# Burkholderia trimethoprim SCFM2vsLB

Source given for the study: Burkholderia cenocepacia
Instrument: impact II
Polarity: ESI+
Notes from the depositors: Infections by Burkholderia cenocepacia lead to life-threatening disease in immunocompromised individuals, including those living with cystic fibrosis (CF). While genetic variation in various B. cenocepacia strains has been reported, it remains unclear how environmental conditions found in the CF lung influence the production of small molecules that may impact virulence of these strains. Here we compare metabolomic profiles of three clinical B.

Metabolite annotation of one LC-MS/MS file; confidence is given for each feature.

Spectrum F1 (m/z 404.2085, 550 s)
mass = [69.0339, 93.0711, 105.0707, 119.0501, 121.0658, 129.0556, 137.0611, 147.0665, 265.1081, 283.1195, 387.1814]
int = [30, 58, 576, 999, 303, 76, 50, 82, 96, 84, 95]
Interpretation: C22H30NO6+; most likely C22H26O6 as [M+NH4]+. No structure assigned.
Chance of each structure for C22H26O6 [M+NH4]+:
  Cc1ccc(C2OC3COC(c4ccc(C)cc4)OC3C(C(O)CO)O2)cc1 (0.44)
  Cc1ccc(C2OCC(C(O)C(O)C3COC(c4ccc(C)cc4)O3)O2)cc1 (0.07)
  Cc1ccc(C2OCC(C3OC(c4ccc(C)cc4)OC3C(O)CO)O2)cc1 (0.04)
  Cc1cccc(C2OC3COC(c4cccc(C)c4)OC3C(C(O)CO)O2)c1 (0.03)
  other (0.42)
Peak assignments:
  93.0711 = C7H9+
  105.0707 = C8H9+
  119.0501 = C8H7O+
  121.0658 = C8H9O+
  129.0556 = C6H9O3+
  137.0611 = C8H9O2+
  147.0665 = C6H11O4+
  265.1081 = C14H17O5+ (loss of C8H13NO)
  283.1195 = C14H19O6+ (loss of C8H11N)
  387.1814 = C22H27O6+ (loss of NH3)

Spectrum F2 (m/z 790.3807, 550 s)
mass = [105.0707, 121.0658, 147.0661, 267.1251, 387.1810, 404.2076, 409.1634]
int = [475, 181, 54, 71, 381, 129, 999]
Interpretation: C44H56NO12+; most likely C22H26O6 as [2M+NH4]+. No structure assigned. Another ion of the same compound would help confirm this.
Peak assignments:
  105.0707 = C8H9+
  121.0658 = C8H9O+
  147.0661 = C6H11O4+
  267.1251 = C14H19O5+

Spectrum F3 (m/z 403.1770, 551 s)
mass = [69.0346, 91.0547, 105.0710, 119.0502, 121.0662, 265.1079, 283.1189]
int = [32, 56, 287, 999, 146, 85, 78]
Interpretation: C22H27O7+; most likely C22H26O7 as [M+H]+. No structure assigned. Likely class: Benzene and substituted derivatives.
Chance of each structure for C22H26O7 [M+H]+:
  Cc1ccc(C2OC3COC(c4ccc(CO)cc4)OC3C(C(O)CO)O2)cc1 (in silico) (0.06)
  Cc1ccc(C2OCC3OC(c4ccc(CO)cc4)OC(C(O)CO)C3O2)cc1 (in silico) (0.04)
  Cc1ccc(C(=O)OCC(O)C(O)C(O)C2COC(c3ccc(C)cc3)O2)cc1 (in silico) (0.04)
  other (0.86)
Peak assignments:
  91.0547 = C7H7+
  105.0710 = C8H9+
  119.0502 = C8H7O+
  121.0662 = C8H9O+
  265.1079 = C14H17O5+ (loss of C8H10O2)
  283.1189 = C14H19O6+ (loss of C8H8O)

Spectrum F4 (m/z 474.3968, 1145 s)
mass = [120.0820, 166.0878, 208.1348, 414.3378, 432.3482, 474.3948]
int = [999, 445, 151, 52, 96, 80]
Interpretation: C30H52NO3+; most likely C30H51NO3 as [M+H]+. No structure assigned.
Chance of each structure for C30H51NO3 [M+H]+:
  propan-2-yl (2S)-2-(octadecanoylamino)-3-phenylpropanoate, CCCCCCCCCCCCCCCCCC(=O)NC(Cc1ccccc1)C(=O)OC(C)C (0.17)
  Phe-C21:0, CCCCCCCCCCCCCCCCCCCCC(=O)NC(Cc1ccccc1)C(=O)O (in silico) (0.03)
  other (0.80)
Peak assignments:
  120.0820 = C8H10N+
  166.0878 = C9H12NO2+
  208.1348 = C12H18NO2+
  414.3378 = C27H44NO2+ (loss of C3H8O)
  432.3482 = C27H46NO3+ (loss of C3H6)
  474.3948 = C30H52NO3+ precursor

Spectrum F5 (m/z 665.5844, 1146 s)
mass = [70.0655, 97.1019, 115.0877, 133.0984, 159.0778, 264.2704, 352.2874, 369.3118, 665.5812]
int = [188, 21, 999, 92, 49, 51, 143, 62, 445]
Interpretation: C40H77N2O5+; most likely C40H76N2O5 as [M+H]+. No structure assigned. Likely class: Carboxylic acids and derivatives.
Chance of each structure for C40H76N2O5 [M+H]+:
  CCCCCCCCCCCCCC(CC(=O)NC(CCCN)C(=O)O)OC(=O)CCCCCCCCCC1CC1CCCCCC (0.47)
  CCCCCCCCCC=CCCCCCCCC(=O)OC(CCCCCCCC)CCCCCCC(=O)NC(CCCN)C(=O)O (0.12)
  CCCCCCC=CCCCCCCCC(=O)OC(CCCCCCCCCC)CCCCCCCC(=O)NC(CCCN)C(=O)O (0.03)
  other (0.38)
Peak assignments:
  70.0655 = C4H8N+
  115.0877 = C5H11N2O+
  133.0984 = C5H13N2O2+
  159.0778 = C6H11N2O3+
  264.2704 = C18H34N+
  352.2874 = C21H38NO3+
  369.3118 = C21H41N2O3+
  665.5812 = C40H77N2O5+ precursor

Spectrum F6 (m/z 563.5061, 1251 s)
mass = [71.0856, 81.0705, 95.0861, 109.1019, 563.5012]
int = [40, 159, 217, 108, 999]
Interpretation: Composition C36H67O4+; not identified further.
Peak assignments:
  71.0856 = C5H11+
  81.0705 = C6H9+
  95.0861 = C7H11+
  109.1019 = C8H13+
  563.5012 = C36H67O4+ precursor
